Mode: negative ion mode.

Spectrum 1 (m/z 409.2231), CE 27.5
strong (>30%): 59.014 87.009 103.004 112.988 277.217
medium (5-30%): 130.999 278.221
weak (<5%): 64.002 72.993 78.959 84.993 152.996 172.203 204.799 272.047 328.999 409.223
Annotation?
The ion is C22H33O7-. (p = 0.99).
Fragment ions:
59.014: C2H3O2-
72.993: C2HO3-
84.993: C3HO3-
87.009: C3H3O3-
103.004: C3H3O4-
112.988: C4HO4-
130.999: C4H3O5-
277.217: C18H29O2-
409.223: precursor

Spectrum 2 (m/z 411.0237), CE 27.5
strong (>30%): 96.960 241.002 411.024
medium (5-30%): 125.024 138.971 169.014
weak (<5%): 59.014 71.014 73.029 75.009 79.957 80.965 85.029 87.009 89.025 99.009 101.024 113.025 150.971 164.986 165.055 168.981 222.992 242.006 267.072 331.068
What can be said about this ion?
The ion is C13H15O13S-. (p = 1.00).
Fragment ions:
96.960: HO4S-
125.024: C6H5O3-
138.971: C2H3O5S-
169.014: C7H5O5-
241.002: C6H9O8S-
411.024: precursor

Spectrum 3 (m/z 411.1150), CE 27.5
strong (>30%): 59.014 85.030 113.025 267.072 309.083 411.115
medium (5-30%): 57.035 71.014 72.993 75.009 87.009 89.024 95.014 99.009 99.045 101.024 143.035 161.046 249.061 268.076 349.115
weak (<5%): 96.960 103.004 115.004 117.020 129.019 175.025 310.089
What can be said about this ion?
C15H23O13-; most likely C15H24O13 as [M-H]-. No structure assigned. (p = 0.99).
Fragment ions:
57.035: C3H5O-
59.014: C2H3O2-
71.014: C3H3O2-
72.993: C2HO3-
75.009: C2H3O3-
85.030: C4H5O2-
87.009: C3H3O3-
89.024: C3H5O3-
95.014: C5H3O2-
99.009: C4H3O3-
99.045: C5H7O2-
101.024: C4H5O3-
113.025: C5H5O3-
115.004: C4H3O4-
117.020: C4H5O4-
143.035: C6H7O4-
161.046: C6H9O5-
249.061: C9H13O8-
267.072: C9H15O9-
309.083: C11H17O10-
349.115: C14H21O10- loss of CH2O3
411.115: precursor

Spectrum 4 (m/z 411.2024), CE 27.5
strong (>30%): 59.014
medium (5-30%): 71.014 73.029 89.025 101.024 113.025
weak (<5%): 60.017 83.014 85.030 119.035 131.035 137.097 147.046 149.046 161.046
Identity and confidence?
C21H31O8-; most likely C21H32O8 as [M-H]-. No structure assigned. (p = 0.97).
Fragment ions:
59.014: C2H3O2-
71.014: C3H3O2-
73.029: C3H5O2-
89.025: C3H5O3-
101.024: C4H5O3-
113.025: C5H5O3-
137.097: C9H13O-
Chance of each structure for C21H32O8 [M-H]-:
CC(=O)OCC1OC(OC(C)C=CC2C(C)=CC(=O)CC2(C)C)C(O)C(O)C1O: 29%
CC(=O)OC1C(OC(C)C=CC2C(C)=CC(=O)CC2(C)C)OC(CO)C(O)C1O (in silico): 3%
other: 68%

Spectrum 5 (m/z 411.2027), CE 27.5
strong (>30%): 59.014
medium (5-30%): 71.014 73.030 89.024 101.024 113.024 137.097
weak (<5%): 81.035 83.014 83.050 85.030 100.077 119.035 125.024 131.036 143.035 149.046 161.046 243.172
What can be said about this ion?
C21H31O8-; most likely C21H32O8 as [M-H]-. No structure assigned. (p = 0.97).
Fragment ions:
59.014: C2H3O2-
71.014: C3H3O2-
73.030: C3H5O2-
83.014: C4H3O2-
83.050: C5H7O-
89.024: C3H5O3-
101.024: C4H5O3-
113.024: C5H5O3-
137.097: C9H13O-
Chance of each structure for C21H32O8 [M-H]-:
CC(=O)OCC1OC(OC(C)C=CC2C(C)=CC(=O)CC2(C)C)C(O)C(O)C1O: 29%
CC(=O)OC1C(OC(C)C=CC2C(C)=CC(=O)CC2(C)C)OC(CO)C(O)C1O (in silico): 3%
other: 68%

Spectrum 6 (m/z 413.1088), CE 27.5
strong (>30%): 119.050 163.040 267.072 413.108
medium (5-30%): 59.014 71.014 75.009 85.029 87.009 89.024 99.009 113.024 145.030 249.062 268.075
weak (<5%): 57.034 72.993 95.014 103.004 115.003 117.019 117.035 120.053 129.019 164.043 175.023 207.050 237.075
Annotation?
The ion is C18H21O11-. (p = 1.00).
Fragment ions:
59.014: C2H3O2-
71.014: C3H3O2-
75.009: C2H3O3-
85.029: C4H5O2-
87.009: C3H3O3-
89.024: C3H5O3-
95.014: C5H3O2-
99.009: C4H3O3-
113.024: C5H5O3-
119.050: C8H7O-
145.030: C9H5O2-
163.040: C9H7O3-
249.062: C9H13O8-
267.072: C9H15O9-
413.108: precursor

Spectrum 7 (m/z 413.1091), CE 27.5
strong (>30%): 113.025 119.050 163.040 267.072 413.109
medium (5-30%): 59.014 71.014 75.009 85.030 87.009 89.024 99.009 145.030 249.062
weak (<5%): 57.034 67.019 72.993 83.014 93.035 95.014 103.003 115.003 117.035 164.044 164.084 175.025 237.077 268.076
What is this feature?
The ion is C18H21O11-. (p = 1.00).
Fragment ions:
59.014: C2H3O2-
71.014: C3H3O2-
72.993: C2HO3-
75.009: C2H3O3-
85.030: C4H5O2-
87.009: C3H3O3-
89.024: C3H5O3-
95.014: C5H3O2-
99.009: C4H3O3-
113.025: C5H5O3-
119.050: C8H7O-
145.030: C9H5O2-
163.040: C9H7O3-
237.077: C12H13O5-
249.062: C9H13O8-
267.072: C9H15O9-
413.109: precursor

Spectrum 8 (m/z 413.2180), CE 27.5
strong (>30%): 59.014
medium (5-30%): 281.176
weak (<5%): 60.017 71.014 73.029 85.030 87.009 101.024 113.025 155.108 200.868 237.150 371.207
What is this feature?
The ion is C21H33O8-. (p = 1.00).
Fragment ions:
59.014: C2H3O2-
71.014: C3H3O2-
281.176: C16H25O4-

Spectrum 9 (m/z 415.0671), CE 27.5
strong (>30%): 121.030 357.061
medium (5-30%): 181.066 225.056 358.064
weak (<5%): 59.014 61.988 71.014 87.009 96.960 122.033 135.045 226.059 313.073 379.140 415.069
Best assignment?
Level 4: C20H16O10 | [M-H]-.
Fragment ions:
59.014: C2H3O2-
121.030: C7H5O2-
181.066: C13H9O-
225.056: C14H9O3-
357.061: C18H13O8- loss of C2H2O2
415.069: precursor

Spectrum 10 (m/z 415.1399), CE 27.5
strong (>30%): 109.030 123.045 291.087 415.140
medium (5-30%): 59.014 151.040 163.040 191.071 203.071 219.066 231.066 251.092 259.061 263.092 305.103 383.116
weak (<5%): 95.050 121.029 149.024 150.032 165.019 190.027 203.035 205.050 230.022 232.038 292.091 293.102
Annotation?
C22H23O8-; most likely C22H24O8 as [M-H]-. No structure assigned. (p = 1.00).
Fragment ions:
59.014: C2H3O2-
95.050: C6H7O-
109.030: C6H5O2-
121.029: C7H5O2-
123.045: C7H7O2-
149.024: C8H5O3-
151.040: C8H7O3-
163.040: C9H7O3-
165.019: C8H5O4-
191.071: C11H11O3-
203.035: C11H7O4-
203.071: C12H11O3-
205.050: C11H9O4-
219.066: C12H11O4-
231.066: C13H11O4-
251.092: C13H15O5-
259.061: C14H11O5-
263.092: C14H15O5-
291.087: C15H15O6-
305.103: C16H17O6-
415.140: precursor

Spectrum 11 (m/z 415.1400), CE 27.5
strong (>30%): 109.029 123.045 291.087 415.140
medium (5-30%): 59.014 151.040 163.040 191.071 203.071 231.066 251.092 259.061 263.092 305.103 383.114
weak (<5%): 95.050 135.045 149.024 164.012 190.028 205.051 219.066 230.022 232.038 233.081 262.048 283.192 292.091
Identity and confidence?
C22H23O8-; most likely C22H24O8 as [M-H]-. No structure assigned. (p = 1.00).
Fragment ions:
59.014: C2H3O2-
95.050: C6H7O-
109.029: C6H5O2-
123.045: C7H7O2-
135.045: C8H7O2-
149.024: C8H5O3-
151.040: C8H7O3-
163.040: C9H7O3-
191.071: C11H11O3-
203.071: C12H11O3-
205.051: C11H9O4-
219.066: C12H11O4-
231.066: C13H11O4-
233.081: C13H13O4-
251.092: C13H15O5-
259.061: C14H11O5-
263.092: C14H15O5-
291.087: C15H15O6-
305.103: C16H17O6-
383.114: C21H19O7- loss of CH4O
415.140: precursor

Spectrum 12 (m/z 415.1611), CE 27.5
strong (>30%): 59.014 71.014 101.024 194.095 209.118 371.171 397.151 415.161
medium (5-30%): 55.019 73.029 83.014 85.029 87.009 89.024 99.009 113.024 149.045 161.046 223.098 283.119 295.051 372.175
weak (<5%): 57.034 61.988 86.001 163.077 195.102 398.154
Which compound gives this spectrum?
C19H27O10-; most likely C19H28O10 as [M-H]-. No structure assigned. Likely class: Fatty Acyls. (p = 0.98).
Fragment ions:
55.019: C3H3O-
57.034: C3H5O-
59.014: C2H3O2-
71.014: C3H3O2-
73.029: C3H5O2-
83.014: C4H3O2-
85.029: C4H5O2-
87.009: C3H3O3-
89.024: C3H5O3-
99.009: C4H3O3-
101.024: C4H5O3-
113.024: C5H5O3-
149.045: C5H9O5-
161.046: C6H9O5-
163.077: C10H11O2-
194.095: C11H14O3-•
209.118: C12H17O3-
223.098: C12H15O4-
283.119: C14H19O6-
371.171: C18H27O8- loss of CO2
397.151: C19H25O9- loss of H2O
415.161: precursor

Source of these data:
Organism listed for the study: Tamarindus indica
MS platform: Q Exactive
Data set: Reference metabolome of Tamarindus indica, several tissues, redundant spectra removed
